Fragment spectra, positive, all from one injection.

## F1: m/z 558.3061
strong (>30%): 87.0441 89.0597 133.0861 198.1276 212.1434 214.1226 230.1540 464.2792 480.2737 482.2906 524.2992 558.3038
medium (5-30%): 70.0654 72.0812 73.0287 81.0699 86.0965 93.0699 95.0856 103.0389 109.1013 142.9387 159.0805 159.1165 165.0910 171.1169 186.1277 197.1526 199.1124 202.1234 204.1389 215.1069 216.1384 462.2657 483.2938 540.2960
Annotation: Precursor ion composition C31H44NO8+; no structure assigned. It comes off at 259 s.
Peak assignments: 558.3038: C31H44NO8+ precursor; 540.2960: C31H42NO7+; 482.2906: C29H40NO5+; 480.2737: C29H38NO5+; 464.2792: C29H38NO4+; 230.1540: C15H20NO+; 216.1384: C14H18NO+; 215.1069: C14H15O2+; 214.1226: C14H16NO+; 212.1434: C15H18N+; 204.1389: C13H18NO+; 202.1234: C13H16NO+; 199.1124: C14H15O+; 198.1276: C14H16N+; 197.1526: C12H21O2+; 186.1277: C13H16N+; 171.1169: C13H15+; 165.0910: C10H13O2+; 159.1165: C12H15+; 159.0805: C11H11O+; 109.1013: C8H13+; 103.0389: C4H7O3+; 95.0856: C7H11+; 93.0699: C7H9+; 87.0441: C4H7O2+; 86.0965: C5H12N+; 81.0699: C6H9+; 73.0287: C3H5O2+; 72.0812: C4H10N+; 70.0654: C4H8N+

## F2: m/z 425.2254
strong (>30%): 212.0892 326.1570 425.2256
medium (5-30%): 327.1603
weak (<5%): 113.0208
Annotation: Likely formula C19H34N2O7 ([M+Na]+, ion C19H34N2NaO7+). It comes off at 263 s.
Peak assignments: 425.2256: C19H34N2NaO7+ precursor; 326.1570: C14H25NNaO6+; 212.0892: C8H15NNaO4+; 113.0208: C3H6NaO3+

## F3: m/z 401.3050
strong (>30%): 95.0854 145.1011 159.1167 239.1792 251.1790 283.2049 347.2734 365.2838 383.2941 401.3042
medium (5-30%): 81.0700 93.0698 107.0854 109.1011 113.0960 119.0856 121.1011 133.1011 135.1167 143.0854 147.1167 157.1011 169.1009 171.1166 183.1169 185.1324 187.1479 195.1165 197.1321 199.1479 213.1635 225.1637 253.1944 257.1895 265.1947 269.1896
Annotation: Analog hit: 5beta-Bufol | CC(CCCC(C)(O)CO)C1CCC2C3C(O)CC4CC(O)CCC4(C)C3CC(O)C12C | [M+H-2H2O]+ | delta -16.0313 | -CH4. That gives C26H41O3+. The formula is firmer than the structure. It comes off at 268 s.
Peak assignments: 401.3042: C26H41O3+ precursor; 383.2941: C26H39O2+; 365.2838: C26H37O+; 347.2734: C26H35+; 283.2049: C20H27O+; 257.1895: C18H25O+; 253.1944: C19H25+; 239.1792: C18H23+; 225.1637: C17H21+; 213.1635: C16H21+; 199.1479: C15H19+; 197.1321: C15H17+; 195.1165: C15H15+; 187.1479: C14H19+; 185.1324: C14H17+; 183.1169: C14H15+; 171.1166: C13H15+; 169.1009: C13H13+; 159.1167: C12H15+; 157.1011: C12H13+; 147.1167: C11H15+; 145.1011: C11H13+; 143.0854: C11H11+; 135.1167: C10H15+; 121.1011: C9H13+; 119.0856: C9H11+; 109.1011: C8H13+; 107.0854: C8H11+; 95.0854: C7H11+; 93.0698: C7H9+

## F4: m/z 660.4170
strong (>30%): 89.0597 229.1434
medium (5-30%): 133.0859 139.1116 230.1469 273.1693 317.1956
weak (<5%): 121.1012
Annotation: Likely formula C30H58O14 ([M+NH4]+, ion C30H62NO14+). It comes off at 262 s.
Ranked candidates for C30H58O14 [M+NH4]+: 0.11 O=C(CCCCCCCCC(=O)OCCOCCOCCOCCOCCO)OCCOCCOCCOCCOCCO (in silico); 0.05 O=C(O)CCCCCCCCC(=O)OCCOCCOCCOCCOCCOCCOCCOCCOCCOCCO (in silico); 0.84 something else
Peak assignments: 317.1956: C16H29O6+; 273.1693: C14H25O5+; 229.1434: C12H21O4+; 139.1116: C9H15O+; 121.1012: C9H13+; 89.0597: C4H9O2+

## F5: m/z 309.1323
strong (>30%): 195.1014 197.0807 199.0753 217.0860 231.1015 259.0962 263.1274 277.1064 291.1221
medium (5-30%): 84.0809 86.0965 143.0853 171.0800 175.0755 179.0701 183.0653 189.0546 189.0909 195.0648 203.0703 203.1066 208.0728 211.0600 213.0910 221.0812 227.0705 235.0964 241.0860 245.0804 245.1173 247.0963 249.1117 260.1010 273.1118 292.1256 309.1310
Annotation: Formula C16H20O6 ([M+H]+), rings plus double bonds: 7. No structure assigned. It comes off at 264 s.
Peak assignments: 309.1310: C16H21O6+ precursor; 291.1221: C16H19O5+; 277.1064: C15H17O5+; 273.1118: C16H17O4+; 263.1274: C15H19O4+; 259.0962: C15H15O4+; 249.1117: C14H17O4+; 247.0963: C14H15O4+; 245.1173: C15H17O3+; 245.0804: C14H13O4+; 241.0860: C15H13O3+; 235.0964: C13H15O4+; 231.1015: C14H15O3+; 227.0705: C14H11O3+; 221.0812: C12H13O4+; 217.0860: C13H13O3+; 213.0910: C14H13O2+; 211.0600: C10H11O5+; 203.1066: C13H15O2+; 203.0703: C12H11O3+; 199.0753: C13H11O2+; 197.0807: C10H13O4+; 195.1014: C11H15O3+; 195.0648: C10H11O4+; 189.0909: C12H13O2+; 189.0546: C11H9O3+; 183.0653: C9H11O4+; 179.0701: C10H11O3+; 175.0755: C11H11O2+; 171.0800: C12H11O+; 143.0853: C11H11+

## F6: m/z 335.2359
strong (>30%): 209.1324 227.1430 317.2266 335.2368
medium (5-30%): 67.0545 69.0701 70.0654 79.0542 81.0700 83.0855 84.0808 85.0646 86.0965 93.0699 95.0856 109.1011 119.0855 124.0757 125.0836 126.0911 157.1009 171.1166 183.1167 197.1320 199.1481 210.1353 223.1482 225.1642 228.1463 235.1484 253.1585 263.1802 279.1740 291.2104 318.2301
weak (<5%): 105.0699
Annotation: Precursor ion composition C24H31O+; no structure assigned. It comes off at 275 s.
Peak assignments: 335.2368: C24H31O+ precursor; 317.2266: C24H29+; 291.2104: C22H27+; 279.1740: C20H23O+; 263.1802: C20H23+; 253.1585: C18H21O+; 235.1484: C18H19+; 227.1430: C16H19O+; 225.1642: C17H21+; 223.1482: C17H19+; 209.1324: C16H17+; 199.1481: C15H19+; 197.1320: C15H17+; 183.1167: C14H15+; 171.1166: C13H15+; 157.1009: C12H13+; 119.0855: C9H11+; 109.1011: C8H13+; 105.0699: C8H9+; 95.0856: C7H11+; 93.0699: C7H9+; 85.0646: C5H9O+; 83.0855: C6H11+; 81.0700: C6H9+; 79.0542: C6H7+; 69.0701: C5H9+; 67.0545: C5H7+

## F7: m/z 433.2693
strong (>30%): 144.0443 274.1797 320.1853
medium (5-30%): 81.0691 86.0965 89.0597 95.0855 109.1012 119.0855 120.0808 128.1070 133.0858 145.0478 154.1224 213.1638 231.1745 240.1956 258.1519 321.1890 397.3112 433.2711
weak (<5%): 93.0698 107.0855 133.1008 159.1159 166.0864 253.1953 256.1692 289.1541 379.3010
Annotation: Likely formula C24H36N2O5 ([M+H]+, ion C24H37N2O5+). Class: Carboxylic acids and derivatives. It comes off at 259 s.
Peak assignments: 433.2711: C24H37N2O5+ precursor; 320.1853: C18H26NO4+; 289.1541: C16H21N2O3+; 274.1797: C17H24NO2+; 256.1692: C17H22NO+; 253.1953: C19H25+; 240.1956: C14H26NO2+; 231.1745: C16H23O+; 213.1638: C16H21+; 166.0864: C9H12NO2+; 159.1159: C12H15+; 154.1224: C9H16NO+; 144.0443: C9H6NO+; 128.1070: C7H14NO+; 120.0808: C8H10N+; 119.0855: C9H11+; 109.1012: C8H13+; 107.0855: C8H11+; 95.0855: C7H11+; 93.0698: C7H9+; 86.0965: C5H12N+; 81.0691: C6H9+

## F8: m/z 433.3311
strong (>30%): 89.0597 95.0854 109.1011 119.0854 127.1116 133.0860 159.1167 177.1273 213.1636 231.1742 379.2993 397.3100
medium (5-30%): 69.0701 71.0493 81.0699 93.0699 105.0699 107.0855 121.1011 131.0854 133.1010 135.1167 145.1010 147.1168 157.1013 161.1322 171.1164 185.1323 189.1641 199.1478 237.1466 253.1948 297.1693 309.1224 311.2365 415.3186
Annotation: Composition C27H45O4+; not identified further. Class: Steroids and steroid derivatives. It comes off at 279 s.
Ranked candidates for C27H44O4 [M+H]+: 0.17 Calcitetrol, C=C1C(=CC=C2CCCC3(C)C2CCC3C(C)CCC(O)C(C)(C)O)CC(O)CC1O; 0.83 something else
Peak assignments: 397.3100: C27H41O2+; 379.2993: C27H39O+; 231.1742: C16H23O+; 213.1636: C16H21+; 199.1478: C15H19+; 189.1641: C14H21+; 185.1323: C14H17+; 177.1273: C12H17O+; 171.1164: C13H15+; 161.1322: C12H17+; 159.1167: C12H15+; 157.1013: C12H13+; 147.1168: C11H15+; 145.1010: C11H13+; 135.1167: C10H15+; 131.0854: C10H11+; 127.1116: C8H15O+; 121.1011: C9H13+; 119.0854: C9H11+; 109.1011: C8H13+; 107.0855: C8H11+; 105.0699: C8H9+; 95.0854: C7H11+; 93.0699: C7H9+; 81.0699: C6H9+; 71.0493: C4H7O+; 69.0701: C5H9+

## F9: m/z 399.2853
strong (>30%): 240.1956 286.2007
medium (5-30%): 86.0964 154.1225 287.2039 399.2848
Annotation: Tentative composition C21H39N2O5+. It comes off at 254 s.
Peak assignments: 399.2848: C21H39N2O5+ precursor; 286.2007: C15H28NO4+; 240.1956: C14H26NO2+; 154.1225: C9H16NO+; 86.0964: C5H12N+

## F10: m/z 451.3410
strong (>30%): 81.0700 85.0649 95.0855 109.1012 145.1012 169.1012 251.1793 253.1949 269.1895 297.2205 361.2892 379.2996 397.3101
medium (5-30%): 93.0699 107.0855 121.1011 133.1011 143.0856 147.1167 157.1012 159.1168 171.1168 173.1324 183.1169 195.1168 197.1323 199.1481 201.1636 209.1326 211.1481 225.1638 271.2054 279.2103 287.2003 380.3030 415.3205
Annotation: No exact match. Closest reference: a known compound, CC(CO)C(O)CCC(C)C1CCC2C3C(O)CC4CC(O)CCC4(C)C3CC(O)C12C ([M+H]+ 453.3575), shifted by -2.0157 (-H2). Ion C27H47O5+, neutral C27H46O5. The scaffold is a hypothesis. It comes off at 274 s.
Peak assignments: 415.3205: C27H43O3+; 397.3101: C27H41O2+; 379.2996: C27H39O+; 361.2892: C27H37+; 225.1638: C17H21+; 211.1481: C16H19+; 209.1326: C16H17+; 201.1636: C15H21+; 199.1481: C15H19+; 197.1323: C15H17+; 183.1169: C14H15+; 173.1324: C13H17+; 171.1168: C13H15+; 169.1012: C13H13+; 159.1168: C12H15+; 157.1012: C12H13+; 147.1167: C11H15+; 145.1012: C11H13+; 143.0856: C11H11+; 121.1011: C9H13+; 109.1012: C8H13+; 107.0855: C8H11+

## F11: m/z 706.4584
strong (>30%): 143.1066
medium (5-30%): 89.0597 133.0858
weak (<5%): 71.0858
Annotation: Likely formula C32H64O15 ([M+NH4]+, ion C32H68NO15+). It comes off at 278 s.
Ranked candidates for C32H64O15 [M+NH4]+: 0.18 CCCCCC(=O)OCCOCCOCCOCCOCCOCCOCCOCCOCCOCCOCCOCCOCCO (in silico); 0.82 something else
Peak assignments: 143.1066: C8H15O2+; 89.0597: C4H9O2+; 71.0858: C5H11+

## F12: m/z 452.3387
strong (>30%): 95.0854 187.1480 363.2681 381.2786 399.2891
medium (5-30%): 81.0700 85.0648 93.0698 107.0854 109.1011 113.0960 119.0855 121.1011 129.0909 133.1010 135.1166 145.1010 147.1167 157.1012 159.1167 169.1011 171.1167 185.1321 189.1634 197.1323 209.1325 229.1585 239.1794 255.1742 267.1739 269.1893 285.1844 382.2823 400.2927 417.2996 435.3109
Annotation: Likely formula C26H42O5 ([M+NH4]+, ion C26H46NO5+). Class: Steroids and steroid derivatives. It comes off at 266 s.
Peak assignments: 435.3109: C26H43O5+; 417.2996: C26H41O4+; 399.2891: C26H39O3+; 381.2786: C26H37O2+; 363.2681: C26H35O+; 239.1794: C18H23+; 229.1585: C16H21O+; 209.1325: C16H17+; 197.1323: C15H17+; 189.1634: C14H21+; 187.1480: C14H19+; 185.1321: C14H17+; 171.1167: C13H15+; 169.1011: C13H13+; 159.1167: C12H15+; 157.1012: C12H13+; 147.1167: C11H15+; 145.1010: C11H13+; 135.1166: C10H15+; 129.0909: C7H13O2+; 121.1011: C9H13+; 119.0855: C9H11+; 113.0960: C7H13O+; 109.1011: C8H13+; 107.0854: C8H11+; 95.0854: C7H11+; 93.0698: C7H9+; 85.0648: C5H9O+; 81.0700: C6H9+

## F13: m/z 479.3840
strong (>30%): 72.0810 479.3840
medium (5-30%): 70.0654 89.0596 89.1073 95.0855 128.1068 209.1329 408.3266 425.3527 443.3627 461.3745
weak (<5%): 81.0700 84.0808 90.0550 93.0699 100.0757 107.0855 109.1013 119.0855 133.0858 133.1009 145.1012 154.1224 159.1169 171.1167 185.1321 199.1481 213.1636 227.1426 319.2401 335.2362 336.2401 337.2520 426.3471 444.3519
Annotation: [M+H]+ of C28H50N2O4. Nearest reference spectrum Putrescine-CA, CC(CCC(=O)NCCCCN)C1CCC2C3C(O)CC4CC(O)CCC4(C)C3CC(O)C12C; the fit is partial, so an isomer is as likely. It comes off at 257 s.
Peak assignments: 479.3840: C28H51N2O4+ precursor; 461.3745: C28H49N2O3+; 443.3627: C28H47N2O2+; 425.3527: C28H45N2O+; 408.3266: C28H42NO+; 227.1426: C16H19O+; 213.1636: C16H21+; 209.1329: C16H17+; 199.1481: C15H19+; 185.1321: C14H17+; 171.1167: C13H15+; 159.1169: C12H15+; 154.1224: C9H16NO+; 145.1012: C11H13+; 128.1068: C7H14NO+; 119.0855: C9H11+; 107.0855: C8H11+; 100.0757: C5H10NO+; 95.0855: C7H11+; 89.1073: C4H13N2+; 72.0810: C4H10N+

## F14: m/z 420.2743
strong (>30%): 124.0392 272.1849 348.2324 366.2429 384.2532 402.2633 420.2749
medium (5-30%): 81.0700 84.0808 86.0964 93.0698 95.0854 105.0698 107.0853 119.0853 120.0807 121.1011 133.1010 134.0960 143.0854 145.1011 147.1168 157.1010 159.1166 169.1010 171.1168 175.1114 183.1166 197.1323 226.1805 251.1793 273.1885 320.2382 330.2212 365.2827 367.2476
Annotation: Composition C24H38NO5+; not identified further. It comes off at 269 s.
Peak assignments: 420.2749: C24H38NO5+ precursor; 402.2633: C24H36NO4+; 384.2532: C24H34NO3+; 366.2429: C24H32NO2+; 348.2324: C24H30NO+; 330.2212: C24H28N+; 320.2382: C23H30N+; 272.1849: C14H26NO4+; 226.1805: C13H24NO2+; 197.1323: C15H17+; 183.1166: C14H15+; 175.1114: C12H15O+; 171.1168: C13H15+; 169.1010: C13H13+; 159.1166: C12H15+; 157.1010: C12H13+; 147.1168: C11H15+; 145.1011: C11H13+; 143.0854: C11H11+; 134.0960: C9H12N+; 124.0392: C6H6NO2+; 121.1011: C9H13+; 120.0807: C8H10N+; 119.0853: C9H11+; 107.0853: C8H11+; 105.0698: C8H9+; 95.0854: C7H11+; 93.0698: C7H9+; 86.0964: C5H12N+; 84.0808: C5H10N+; 81.0700: C6H9+

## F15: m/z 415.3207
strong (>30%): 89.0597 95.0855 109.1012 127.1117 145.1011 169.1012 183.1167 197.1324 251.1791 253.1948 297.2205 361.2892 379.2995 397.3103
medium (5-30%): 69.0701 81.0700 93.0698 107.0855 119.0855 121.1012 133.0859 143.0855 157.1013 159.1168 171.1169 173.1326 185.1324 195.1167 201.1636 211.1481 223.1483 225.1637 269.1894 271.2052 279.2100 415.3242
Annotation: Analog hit: 5beta-Bufol | CC(CCCC(C)(O)CO)C1CCC2C3C(O)CC4CC(O)CCC4(C)C3CC(O)C12C | [M+H-2H2O]+ | delta -2.0157 | -H2. Ion formula C27H43O3+. The link is tentative. May be an in-source fragment of F10. It comes off at 276 s.
Peak assignments: 415.3242: C27H43O3+ precursor; 397.3103: C27H41O2+; 379.2995: C27H39O+; 361.2892: C27H37+; 297.2205: C21H29O+; 271.2052: C19H27O+; 269.1894: C19H25O+; 253.1948: C19H25+; 225.1637: C17H21+; 223.1483: C17H19+; 211.1481: C16H19+; 201.1636: C15H21+; 197.1324: C15H17+; 195.1167: C15H15+; 185.1324: C14H17+; 183.1167: C14H15+; 173.1326: C13H17+; 171.1169: C13H15+; 169.1012: C13H13+; 159.1168: C12H15+; 157.1013: C12H13+; 145.1011: C11H13+; 143.0855: C11H11+; 121.1012: C9H13+; 119.0855: C9H11+; 109.1012: C8H13+; 107.0855: C8H11+; 95.0855: C7H11+; 93.0698: C7H9+

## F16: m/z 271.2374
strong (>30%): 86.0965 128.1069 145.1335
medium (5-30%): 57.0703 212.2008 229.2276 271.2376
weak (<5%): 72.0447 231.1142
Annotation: Likely formula C15H30N2O2 ([M+H]+, ion C15H31N2O2+). It comes off at 260 s.
Ranked candidates for C15H30N2O2 [M+H]+: 0.22 CCCCCCCC(=O)NCCCCCNC(C)=O (in silico); 0.78 something else
Peak assignments: 271.2376: C15H31N2O2+ precursor; 229.2276: C13H29N2O+; 212.2008: C13H26NO+; 145.1335: C7H17N2O+; 128.1069: C7H14NO+; 86.0965: C5H12N+; 72.0447: C3H6NO+; 57.0703: C4H9+

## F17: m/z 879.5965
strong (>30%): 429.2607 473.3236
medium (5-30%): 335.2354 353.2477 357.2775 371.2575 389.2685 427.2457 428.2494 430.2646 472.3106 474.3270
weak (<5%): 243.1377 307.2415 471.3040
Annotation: Not annotated. It comes off at 276 s.

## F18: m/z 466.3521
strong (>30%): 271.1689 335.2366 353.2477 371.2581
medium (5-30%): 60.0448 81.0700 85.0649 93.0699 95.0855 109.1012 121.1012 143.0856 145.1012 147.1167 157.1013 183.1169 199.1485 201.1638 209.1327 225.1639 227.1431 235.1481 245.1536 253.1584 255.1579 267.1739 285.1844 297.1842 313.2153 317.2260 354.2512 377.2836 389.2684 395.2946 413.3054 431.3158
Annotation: Likely formula C27H44O5 ([M+NH4]+, ion C27H48NO5+). Class: Steroids and steroid derivatives. It comes off at 273 s.
Ranked candidates for C27H44O5 [M+NH4]+: 0.13 CC(C)OC(=O)CCC(C)C1CCC2C3C(=O)CC4CC(O)CCC4(C)C3CC(O)C12C (in silico); 0.06 CCCOC(=O)CCC(C)C1CCC2C3C(=O)CC4CC(O)CCC4(C)C3CC(O)C12C (in silico); 0.81 something else
Peak assignments: 431.3158: C27H43O4+; 413.3054: C27H41O3+; 395.2946: C27H39O2+; 389.2684: C24H37O4+; 377.2836: C27H37O+; 371.2581: C24H35O3+; 353.2477: C24H33O2+; 335.2366: C24H31O+; 255.1579: C14H23O4+; 253.1584: C18H21O+; 245.1536: C16H21O2+; 235.1481: C18H19+; 227.1431: C16H19O+; 225.1639: C17H21+; 209.1327: C16H17+; 201.1638: C15H21+; 199.1485: C15H19+; 183.1169: C14H15+; 157.1013: C12H13+; 147.1167: C11H15+; 145.1012: C11H13+; 143.0856: C11H11+; 121.1012: C9H13+; 109.1012: C8H13+; 95.0855: C7H11+; 93.0699: C7H9+; 85.0649: C5H9O+; 81.0700: C6H9+

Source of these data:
Organism or sample type: Homo sapiens
Mass spectrometer: Q Exactive
Study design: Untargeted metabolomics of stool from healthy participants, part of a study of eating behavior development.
Clinical group: healthy
Extract: ethanol-water (9:1)
Material: stool
Method: C18 RP-UHPLC, Q Exactive, positive mode
Data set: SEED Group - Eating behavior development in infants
Tags: Metabolomics
